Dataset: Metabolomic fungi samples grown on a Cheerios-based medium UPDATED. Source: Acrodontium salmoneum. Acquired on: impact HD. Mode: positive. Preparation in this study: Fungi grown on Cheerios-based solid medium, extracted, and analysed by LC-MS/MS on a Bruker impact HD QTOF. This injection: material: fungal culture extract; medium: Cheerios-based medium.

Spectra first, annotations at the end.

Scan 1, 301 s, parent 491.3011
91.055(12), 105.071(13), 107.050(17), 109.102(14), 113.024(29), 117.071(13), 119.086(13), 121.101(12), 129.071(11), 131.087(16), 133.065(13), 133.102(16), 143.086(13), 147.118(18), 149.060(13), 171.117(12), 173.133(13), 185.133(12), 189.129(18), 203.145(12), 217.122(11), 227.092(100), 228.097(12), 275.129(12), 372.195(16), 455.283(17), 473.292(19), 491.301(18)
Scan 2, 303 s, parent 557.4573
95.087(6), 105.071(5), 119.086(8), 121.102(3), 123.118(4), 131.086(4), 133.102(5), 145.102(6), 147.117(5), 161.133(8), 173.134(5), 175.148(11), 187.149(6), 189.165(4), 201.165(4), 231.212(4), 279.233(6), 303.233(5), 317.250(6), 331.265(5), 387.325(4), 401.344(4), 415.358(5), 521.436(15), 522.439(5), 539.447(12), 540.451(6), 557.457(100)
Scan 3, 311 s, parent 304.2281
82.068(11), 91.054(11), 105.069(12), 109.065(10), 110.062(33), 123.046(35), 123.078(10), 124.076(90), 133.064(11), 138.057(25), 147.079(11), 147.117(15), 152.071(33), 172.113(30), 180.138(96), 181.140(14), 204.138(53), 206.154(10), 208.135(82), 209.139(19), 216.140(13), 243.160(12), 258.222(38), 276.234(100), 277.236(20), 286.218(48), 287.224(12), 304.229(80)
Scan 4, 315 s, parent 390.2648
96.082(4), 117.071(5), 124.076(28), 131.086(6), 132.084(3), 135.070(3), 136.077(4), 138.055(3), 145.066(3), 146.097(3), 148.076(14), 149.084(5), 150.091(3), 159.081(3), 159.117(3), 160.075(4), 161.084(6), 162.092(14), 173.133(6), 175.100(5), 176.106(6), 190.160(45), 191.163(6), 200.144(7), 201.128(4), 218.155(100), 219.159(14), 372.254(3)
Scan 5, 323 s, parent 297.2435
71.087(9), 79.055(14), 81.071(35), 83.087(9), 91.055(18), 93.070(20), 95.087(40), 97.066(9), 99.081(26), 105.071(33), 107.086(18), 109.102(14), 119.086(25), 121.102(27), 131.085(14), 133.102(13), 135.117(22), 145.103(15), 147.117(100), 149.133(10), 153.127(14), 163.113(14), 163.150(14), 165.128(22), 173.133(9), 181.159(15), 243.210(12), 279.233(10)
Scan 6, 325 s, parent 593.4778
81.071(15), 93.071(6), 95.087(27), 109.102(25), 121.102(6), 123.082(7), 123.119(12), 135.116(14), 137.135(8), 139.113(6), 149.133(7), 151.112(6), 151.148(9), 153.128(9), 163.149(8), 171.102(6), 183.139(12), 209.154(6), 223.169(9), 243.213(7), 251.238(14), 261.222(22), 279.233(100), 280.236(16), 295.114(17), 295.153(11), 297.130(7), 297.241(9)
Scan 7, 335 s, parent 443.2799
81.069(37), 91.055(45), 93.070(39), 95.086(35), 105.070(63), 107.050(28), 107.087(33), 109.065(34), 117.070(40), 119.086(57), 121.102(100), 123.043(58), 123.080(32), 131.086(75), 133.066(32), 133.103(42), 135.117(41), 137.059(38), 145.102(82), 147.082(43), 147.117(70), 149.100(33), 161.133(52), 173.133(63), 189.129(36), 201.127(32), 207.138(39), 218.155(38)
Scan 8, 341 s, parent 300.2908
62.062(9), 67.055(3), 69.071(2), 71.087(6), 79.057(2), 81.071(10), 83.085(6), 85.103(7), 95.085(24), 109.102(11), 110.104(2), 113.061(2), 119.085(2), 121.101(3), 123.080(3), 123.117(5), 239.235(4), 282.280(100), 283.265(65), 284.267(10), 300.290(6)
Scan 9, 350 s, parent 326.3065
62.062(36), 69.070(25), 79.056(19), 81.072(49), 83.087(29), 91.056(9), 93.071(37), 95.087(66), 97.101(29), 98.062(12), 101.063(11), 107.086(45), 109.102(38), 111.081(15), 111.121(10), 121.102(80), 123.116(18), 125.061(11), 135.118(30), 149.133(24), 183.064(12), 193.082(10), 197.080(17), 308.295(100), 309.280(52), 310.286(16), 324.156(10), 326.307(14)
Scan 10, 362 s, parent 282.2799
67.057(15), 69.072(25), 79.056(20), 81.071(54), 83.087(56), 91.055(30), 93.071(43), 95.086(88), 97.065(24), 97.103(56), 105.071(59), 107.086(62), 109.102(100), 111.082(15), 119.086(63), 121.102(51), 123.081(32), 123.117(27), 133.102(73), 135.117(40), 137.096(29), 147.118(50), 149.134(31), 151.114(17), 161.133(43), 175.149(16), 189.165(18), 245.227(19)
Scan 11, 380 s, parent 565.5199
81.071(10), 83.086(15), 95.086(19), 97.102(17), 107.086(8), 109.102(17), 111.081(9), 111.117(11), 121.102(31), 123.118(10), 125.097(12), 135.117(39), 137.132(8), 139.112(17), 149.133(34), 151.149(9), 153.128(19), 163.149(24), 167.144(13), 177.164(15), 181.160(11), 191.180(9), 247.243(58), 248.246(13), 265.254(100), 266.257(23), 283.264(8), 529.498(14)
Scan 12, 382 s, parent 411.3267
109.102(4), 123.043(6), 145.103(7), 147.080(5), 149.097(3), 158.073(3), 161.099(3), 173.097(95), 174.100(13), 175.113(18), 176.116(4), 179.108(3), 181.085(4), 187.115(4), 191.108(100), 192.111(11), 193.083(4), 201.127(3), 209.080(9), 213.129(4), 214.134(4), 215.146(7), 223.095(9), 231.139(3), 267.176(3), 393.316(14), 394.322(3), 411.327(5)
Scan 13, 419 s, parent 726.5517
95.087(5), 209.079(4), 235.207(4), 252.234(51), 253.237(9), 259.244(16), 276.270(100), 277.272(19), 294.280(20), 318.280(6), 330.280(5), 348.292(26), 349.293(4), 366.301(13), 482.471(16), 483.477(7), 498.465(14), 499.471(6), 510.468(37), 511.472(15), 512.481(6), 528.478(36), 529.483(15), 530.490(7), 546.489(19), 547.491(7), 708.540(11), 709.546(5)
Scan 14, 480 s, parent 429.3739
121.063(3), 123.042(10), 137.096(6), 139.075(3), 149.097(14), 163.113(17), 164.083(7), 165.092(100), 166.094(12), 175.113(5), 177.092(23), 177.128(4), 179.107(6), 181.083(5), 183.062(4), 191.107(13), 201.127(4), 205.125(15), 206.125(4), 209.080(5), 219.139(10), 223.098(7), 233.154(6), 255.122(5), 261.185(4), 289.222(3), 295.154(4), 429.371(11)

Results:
1 (491.3011): Tentative composition C28H43O7+. Estimated probability 0.80.
Assigned peaks: 91.055 C7H7+; 107.050 C7H7O+; 109.102 C8H13+; 113.024 C5H5O3+; 117.071 C9H9+; 119.086 C9H11+; 121.101 C9H13+; 129.071 C10H9+; 131.087 C10H11+; 133.065 C9H9O+; 133.102 C10H13+; 143.086 C11H11+; 147.118 C11H15+; 149.060 C9H9O2+; 171.117 C13H15+; 173.133 C13H17+; 185.133 C14H17+; 189.129 C13H17O+; 227.092 C11H15O5+; 275.129 C16H19O4+; 372.195 C22H28O5+•; 455.283 C28H39O5+ (loss of 2 H2O); 473.292 C28H41O6+ (loss of H2O); 491.301 C28H43O7+ precursor
2 (557.4573): Tentative composition C36H61O4+.
Assigned peaks: 95.087 C7H11+; 105.071 C8H9+; 119.086 C9H11+; 121.102 C9H13+; 131.086 C10H11+; 133.102 C10H13+; 145.102 C11H13+; 147.117 C11H15+; 161.133 C12H17+; 173.134 C13H17+; 175.148 C13H19+; 187.149 C14H19+; 189.165 C14H21+; 201.165 C15H21+; 231.212 C17H27+; 279.233 C18H31O2+; 303.233 C20H31O2+; 317.250 C21H33O2+; 331.265 C22H35O2+; 401.344 C27H45O2+; 415.358 C28H47O2+; 521.436 C36H57O2+ (loss of 2 H2O); 539.447 C36H59O3+ (loss of H2O); 557.457 C36H61O4+ precursor
3 (304.2281): Ion formula C19H30NO2+; adduct and structure open.
Assigned peaks: 109.065 C7H9O+; 124.076 C7H10NO+; 147.117 C11H15+; 152.071 C8H10NO2+; 172.113 C12H14N+; 180.138 C11H18NO+; 204.138 C13H18NO+; 208.135 C12H18NO2+ (loss of C7H12); 216.140 C14H18NO+ (loss of C5H12O); 258.222 C18H28N+ (loss of CH2O2); 276.234 C18H30NO+ (loss of CO); 286.218 C19H28NO+ (loss of H2O); 304.229 C19H30NO2+ precursor
4 (390.2648): C23H36NO4+; most likely C23H35NO4 as [M+H]+. No structure assigned.
Assigned peaks: 117.071 C9H9+; 124.076 C7H10NO+; 131.086 C10H11+; 148.076 C9H10NO+; 162.092 C10H12NO+; 173.133 C13H17+; 190.160 C13H20N+; 200.144 C14H18N+; 218.155 C14H20NO+
5 (297.2435): Ion formula C18H33O3+; adduct and structure open. Estimated probability 1.00.
Assigned peaks: 71.087 C5H11+; 79.055 C6H7+; 83.087 C6H11+; 91.055 C7H7+; 93.070 C7H9+; 95.087 C7H11+; 97.066 C6H9O+; 99.081 C6H11O+; 105.071 C8H9+; 107.086 C8H11+; 109.102 C8H13+; 119.086 C9H11+; 121.102 C9H13+; 131.085 C10H11+; 133.102 C10H13+; 135.117 C10H15+; 145.103 C11H13+; 147.117 C11H15+; 149.133 C11H17+; 153.127 C10H17O+; 163.113 C11H15O+; 163.150 C12H19+; 165.128 C11H17O+; 181.159 C12H21O+; 279.233 C18H31O2+ (loss of H2O)
6 (593.4778): Ion formula C36H65O6+; adduct and structure open. Class: Fatty Acyls. Estimated probability 1.00.
Assigned peaks: 81.071 C6H9+; 93.071 C7H9+; 95.087 C7H11+; 109.102 C8H13+; 121.102 C9H13+; 139.113 C9H15O+; 149.133 C11H17+; 151.112 C10H15O+; 151.148 C11H19+; 153.128 C10H17O+; 163.149 C12H19+; 171.102 C9H15O3+; 183.139 C11H19O2+; 209.154 C13H21O2+; 243.213 C18H27+; 251.238 C17H31O+; 261.222 C18H29O+; 279.233 C18H31O2+
7 (443.2799): Tentative composition C27H39O5+.
Chance of each structure for C27H38O5 [M+H]+: CCC(=O)OC1CCC2(C)C(CCC3C2CCC2(C)C(c4ccc(=O)oc4)CCC32O)C1: 19%; not listed: 81%
Assigned peaks: 81.069 C6H9+; 91.055 C7H7+; 93.070 C7H9+; 95.086 C7H11+; 105.070 C8H9+; 107.050 C7H7O+; 109.065 C7H9O+; 117.070 C9H9+; 119.086 C9H11+; 121.102 C9H13+; 131.086 C10H11+; 133.066 C9H9O+; 135.117 C10H15+; 145.102 C11H13+; 147.082 C10H11O+; 147.117 C11H15+; 161.133 C12H17+; 173.133 C13H17+
8 (300.2908): Tentative: Palmitoylethanolamide (C18H37NO2, [M+H]+), CCCCCCCCCCCCCCCC(=O)NCCO, or a close isomer. Chain, branch and double-bond positions are not determined. Belongs to Organic acids and derivatives > Carboximidic acids and derivatives.
Assigned peaks: 71.087 C5H11+; 282.280 C18H36NO+ (loss of H2O); 283.265 C18H35O2+ (loss of NH3); 300.290 C18H38NO2+ precursor
9 (326.3065): Lipid NAE 18:1 (C20H39NO2, [M+H]+); chains and positions are not fixed.
Assigned peaks: 69.070 C5H9+; 83.087 C6H11+; 91.056 C7H7+; 93.071 C7H9+; 95.087 C7H11+; 97.101 C7H13+; 107.086 C8H11+; 109.102 C8H13+; 111.081 C7H11O+; 121.102 C9H13+; 125.061 C7H9O2+; 135.118 C10H15+; 149.133 C11H17+; 308.295 C20H38NO+ (loss of H2O); 309.280 C20H37O2+ (loss of NH3); 326.307 C20H40NO2+ precursor
10 (282.2799): Ion formula C18H36NO+; adduct and structure open.
Assigned peaks: 81.071 C6H9+; 83.087 C6H11+; 91.055 C7H7+; 93.071 C7H9+; 95.086 C7H11+; 97.065 C6H9O+; 97.103 C7H13+; 105.071 C8H9+; 107.086 C8H11+; 109.102 C8H13+; 119.086 C9H11+; 121.102 C9H13+; 123.117 C9H15+; 133.102 C10H13+; 135.117 C10H15+; 137.096 C9H13O+; 147.118 C11H15+
11 (565.5199): Ion formula C36H69O4+; adduct and structure open. Class: Fatty Acyls. Estimated probability 1.00.
Assigned peaks: 81.071 C6H9+; 83.086 C6H11+; 95.086 C7H11+; 97.102 C7H13+; 107.086 C8H11+; 109.102 C8H13+; 111.081 C7H11O+; 111.117 C8H15+; 121.102 C9H13+; 123.118 C9H15+; 125.097 C8H13O+; 135.117 C10H15+; 137.132 C10H17+; 139.112 C9H15O+; 149.133 C11H17+; 151.149 C11H19+; 153.128 C10H17O+; 163.149 C12H19+; 167.144 C11H19O+; 177.164 C13H21+; 181.160 C12H21O+; 191.180 C14H23+; 247.243 C18H31+; 265.254 C18H33O+; 283.264 C18H35O2+; 529.498 C36H65O2+ (loss of 2 H2O)
12 (411.3267): C28H43O2+; most likely C28H42O2 as [M+H]+. No structure assigned. Class: Steroids and steroid derivatives.
Chance of each structure: C=C(CCC(C)C1CCC2C3=C(CCC21C)C1(C)CCC(O)CC1=CC3=O)C(C)C as [M+H]+ (in silico): 18%; Ergosterol peroxide, CC(C)C(C)C=CC(C)C1CCC2C1(C)CCC1C23C=CC2(CC(O)CCC12C)OO3 as [M+H-H2O]+: 13%; not listed: 69%
Assigned peaks: 109.102 C8H13+; 173.097 C12H13O+; 175.113 C12H15O+; 191.108 C12H15O2+; 213.129 C15H17O+; 393.316 C28H41O+ (loss of H2O); 411.327 C28H43O2+ precursor
13 (726.5517): Lipid HexCer 35:3;O3 (C41H75NO9, [M+H]+); chains and positions are not fixed. Estimated probability 0.90.
Assigned peaks: 235.207 C16H27O+; 252.234 C16H30NO+; 259.244 C19H31+; 276.270 C19H34N+; 294.280 C19H36NO+; 318.280 C21H36NO+; 330.280 C22H36NO+; 348.292 C22H38NO2+; 366.301 C22H40NO3+; 546.489 C35H64NO3+
14 (429.3739): Ion formula C29H49O2+; adduct and structure open. Class: Prenol lipids.
Chance of each structure for C29H48O2 [M+H]+: Cc1c(C)c2c(c(C)c1O)CCC(C)(C=CCC(C)CCCC(C)CCCC(C)C)O2: 26%; not listed: 74%
Assigned peaks: 137.096 C9H13O+; 149.097 C10H13O+; 163.113 C11H15O+; 165.092 C10H13O2+; 175.113 C12H15O+; 177.092 C11H13O2+; 177.128 C12H17O+; 179.107 C11H15O2+; 191.107 C12H15O2+; 219.139 C14H19O2+; 429.371 C29H49O2+ precursor
